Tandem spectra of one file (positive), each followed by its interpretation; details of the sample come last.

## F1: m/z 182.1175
(182.118 93) = C10H16NO2+ precursor
(164.107 39) = C10H14NO+ (H2O lost)
(136.112 100) = C9H14N+ (CH2O2 lost)
(119.086 36) = C9H11+ (CH5NO2 lost)
(109.089 41)
(108.081 48) = C7H10N+ (C3H6O2 lost)
(95.086 13) = C7H11+ (C3H5NO2 lost)
(94.066 55) = C6H8N+ (C4H8O2 lost)
(93.070 11) = C7H9+ (C3H7NO2 lost)
(84.045 20) = C4H6NO+ (C6H10O lost)
Which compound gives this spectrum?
Ion formula C10H16NO2+; adduct and structure open. Possibly formed in the source. Estimated probability 1.00. RT 5.2 min.

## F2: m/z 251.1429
(251.142 100) = C18H19O+ precursor
(236.119 20) = C17H16O+•
(223.112 10) = C16H15O+ (C2H4 lost)
(209.096 24) = C15H13O+ (C3H6 lost)
(195.101 15)
(143.085 26) = C11H11+
(128.062 11) = C10H8+•
(121.065 59) = C8H9O+
(105.070 12) = C8H9+
(57.071 17) = C4H9+
Which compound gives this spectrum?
Ion formula C18H19O+; adduct and structure open. Estimated probability 0.99. RT 5.2 min.

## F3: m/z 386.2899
(368.279 23)
(120.066 100) = C4H10NO3+
(102.055 50) = C4H8NO2+
(97.101 7) = C7H13+
(83.086 15) = C6H11+
(81.071 7) = C6H9+
(74.061 66) = C3H8NO+
(69.070 14) = C5H9+
(56.050 19) = C3H6N+
(55.055 7) = C4H7+
What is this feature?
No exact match. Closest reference: FA 15:1 amide of threonine ([M+H]+ 342.2639), shifted by +44.0262 (+C2H4O). Likely C21H39NO5, observed as [M+H]+. RT 5.2 min.

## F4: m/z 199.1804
(199.181 26) = C11H23N2O+ precursor
(117.103 2)
(100.076 32) = C5H10NO+ (C6H13N lost)
(83.086 7) = C6H11+
(74.097 100) = C4H12N+
(72.045 4)
(69.071 3)
(55.055 3)
What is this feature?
C11H23N2O+; most likely C11H22N2O as [M+H]+. No structure assigned. Class: Organic carbonic acids and derivatives. Estimated probability 0.96. RT 5.3 min.
Possible structures for C11H22N2O [M+H]+ (probability): 20% 3-cyclohexyl-1,1-diethylurea, CCN(CC)C(=O)NC1CCCCC1; 80% not listed

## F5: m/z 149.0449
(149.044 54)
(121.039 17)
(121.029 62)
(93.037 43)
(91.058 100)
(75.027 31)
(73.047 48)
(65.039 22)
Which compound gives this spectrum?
No annotation. RT 5.3 min.

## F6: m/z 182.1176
(182.118 100) = C10H16NO2+ precursor
(164.107 44) = C10H14NO+ (H2O lost)
(147.081 10) = C10H11O+ (H2O + NH3 lost)
(136.112 89) = C9H14N+ (CH2O2 lost)
(119.086 26) = C9H11+ (CH5NO2 lost)
(109.089 44)
(108.081 44) = C7H10N+ (C3H6O2 lost)
(94.066 50) = C6H8N+ (C4H8O2 lost)
(93.071 11) = C7H9+ (C3H7NO2 lost)
(84.045 18) = C4H6NO+ (C6H10O lost)
Best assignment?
Ion formula C10H16NO2+; adduct and structure open. Estimated probability 1.00. RT 5.3 min.

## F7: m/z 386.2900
(368.281 22) = C21H38NO4+ (H2O lost)
(120.066 100) = C4H10NO3+
(102.055 53) = C4H8NO2+
(97.102 9) = C7H13+
(95.086 9) = C7H11+
(83.086 11) = C6H11+
(74.061 70) = C3H8NO+
(69.071 15) = C5H9+
(57.071 5) = C4H9+
(56.050 17) = C3H6N+
What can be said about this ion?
Level 3: related to FA 16:1 amide of threonine, with +CH2O (+30.0106 Da). Ion C21H40NO5+, neutral C21H39NO5. RT 5.3 min.

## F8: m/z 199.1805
(199.180 23) = C11H23N2O+ precursor
(100.076 29) = C5H10NO+ (C6H13N lost)
(83.086 7) = C6H11+
(74.097 100) = C4H12N+
(72.045 7) = C3H6NO+
What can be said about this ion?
Ion formula C11H23N2O+; adduct and structure open. Class: Organic carbonic acids and derivatives. Possibly formed in the source. Estimated probability 1.00. RT 5.4 min.

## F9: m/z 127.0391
(127.039 100) = C6H7O3+ precursor
(118.968 7)
(109.029 76) = C6H5O2+ (H2O lost)
(99.045 7) = C5H7O2+ (CO lost)
(81.034 37) = C5H5O+ (CH2O2 lost)
(71.050 11) = C4H7O+ (C2O2 lost)
(55.019 7) = C3H3O+ (C3H4O2 lost)
(53.039 12) = C4H5+ (C2H2O3 lost)
Annotation?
Ion formula C6H7O3+; adduct and structure open. Estimated probability 1.00. RT 5.4 min.

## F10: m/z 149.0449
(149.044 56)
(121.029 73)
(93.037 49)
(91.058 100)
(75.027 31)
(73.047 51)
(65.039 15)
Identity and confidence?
Unknown. RT 5.4 min.

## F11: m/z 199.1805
(199.181 24) = C11H23N2O+ precursor
(117.102 2)
(100.076 32) = C5H10NO+ (C6H13N lost)
(83.086 6) = C6H11+
(74.097 100) = C4H12N+
(72.045 6) = C3H6NO+
(69.070 3)
(55.055 3)
Annotation?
Ion formula C11H23N2O+; adduct and structure open. Possibly formed in the source. Estimated probability 1.00. RT 5.4 min.

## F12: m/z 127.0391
(127.039 100) = C6H7O3+ precursor
(109.029 76) = C6H5O2+ (H2O lost)
(99.044 6) = C5H7O2+ (CO lost)
(94.036 7)
(89.905 5)
(81.034 43) = C5H5O+ (CH2O2 lost)
(71.050 9) = C4H7O+ (C2O2 lost)
(65.962 6)
(53.039 9) = C4H5+ (C2H2O3 lost)
Which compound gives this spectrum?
Ion formula C6H7O3+; adduct and structure open. Estimated probability 1.00. RT 5.5 min.

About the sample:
Organisms in the study include: Botrytis cinerea, Bacillus subtilis
Instrument: Q Exactive HF
Run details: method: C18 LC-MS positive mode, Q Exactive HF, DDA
Data set: Botrytis-Bacillus - Interaction
